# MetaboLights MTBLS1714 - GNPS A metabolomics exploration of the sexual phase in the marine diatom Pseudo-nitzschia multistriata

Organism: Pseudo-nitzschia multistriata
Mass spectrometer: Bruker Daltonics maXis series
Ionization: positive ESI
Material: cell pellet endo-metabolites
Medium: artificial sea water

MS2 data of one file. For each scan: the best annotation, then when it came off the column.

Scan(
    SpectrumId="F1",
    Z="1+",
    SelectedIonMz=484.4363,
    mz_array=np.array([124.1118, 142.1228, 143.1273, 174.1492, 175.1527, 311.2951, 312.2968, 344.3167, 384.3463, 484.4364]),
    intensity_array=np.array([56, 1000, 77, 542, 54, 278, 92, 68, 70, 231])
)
Best ion formula, uncertain: C29H58NO4+. Class: Fatty Acyls. Confidence 0.82. RT 23.0 min.
Assigned peaks: 124.1118: C8H14N+; 142.1228: C8H16NO+; 174.1492: C9H20NO2+; 311.2951: C20H39O2+; 344.3167: C20H42NO3+; 384.3463: C23H46NO3+; 484.4364: C29H58NO4+ precursor

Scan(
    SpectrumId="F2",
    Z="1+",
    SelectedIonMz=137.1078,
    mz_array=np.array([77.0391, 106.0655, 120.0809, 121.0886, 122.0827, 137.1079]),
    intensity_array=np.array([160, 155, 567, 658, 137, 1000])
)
Ion C8H13N2+, likely [M+H]+ of C8H12N2; structure open. Confidence 0.89. RT 26.1 min.
Assigned peaks: 77.0391: C6H5+; 106.0655: C7H8N+; 120.0809: C8H10N+; 121.0886: C8H11N+•; 137.1079: C8H13N2+ precursor

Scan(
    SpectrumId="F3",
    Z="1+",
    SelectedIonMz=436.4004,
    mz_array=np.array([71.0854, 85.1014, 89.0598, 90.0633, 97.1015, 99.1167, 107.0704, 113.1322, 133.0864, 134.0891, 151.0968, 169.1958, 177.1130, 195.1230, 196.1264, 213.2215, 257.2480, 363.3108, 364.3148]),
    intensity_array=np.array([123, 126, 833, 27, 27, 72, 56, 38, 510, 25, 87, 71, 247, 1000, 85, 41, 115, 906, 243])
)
Ion C24H54NO5+, likely [M+NH4]+ of C24H50O5; structure open. Class: Organooxygen compounds. Confidence 0.98. RT 20.2 min.
Assigned peaks: 71.0854: C5H11+; 85.1014: C6H13+; 99.1167: C7H15+; 107.0704: C4H11O3+; 151.0968: C6H15O4+; 169.1958: C12H25+; 195.1230: C8H19O5+; 213.2215: C14H29O+; 363.3108: C20H43O5+

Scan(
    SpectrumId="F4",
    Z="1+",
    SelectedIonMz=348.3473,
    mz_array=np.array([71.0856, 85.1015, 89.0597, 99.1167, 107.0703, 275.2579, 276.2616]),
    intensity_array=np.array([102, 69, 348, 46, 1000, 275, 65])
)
Ion C20H46NO3+, likely [M+NH4]+ of C20H42O3; structure open. Class: Organooxygen compounds. Confidence 0.90. RT 20.6 min.
Assigned peaks: 71.0856: C5H11+; 85.1015: C6H13+; 99.1167: C7H15+; 107.0703: C4H11O3+; 275.2579: C16H35O3+

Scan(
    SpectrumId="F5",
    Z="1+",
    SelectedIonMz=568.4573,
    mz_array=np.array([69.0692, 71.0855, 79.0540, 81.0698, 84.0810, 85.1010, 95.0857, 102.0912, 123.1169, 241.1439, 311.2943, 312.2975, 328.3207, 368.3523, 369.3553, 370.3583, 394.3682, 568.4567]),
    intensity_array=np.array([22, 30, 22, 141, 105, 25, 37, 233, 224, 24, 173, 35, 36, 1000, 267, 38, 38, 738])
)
Ion formula C33H62NO6+; adduct and structure open. Class: Fatty Acyls. Confidence 0.99. RT 18.7 min.
Assigned peaks: 81.0698: C6H9+; 84.0810: C5H10N+; 102.0912: C5H12NO+; 123.1169: C9H15+; 311.2943: C20H39O2+; 368.3523: C23H46NO2+; 568.4567: C33H62NO6+ precursor
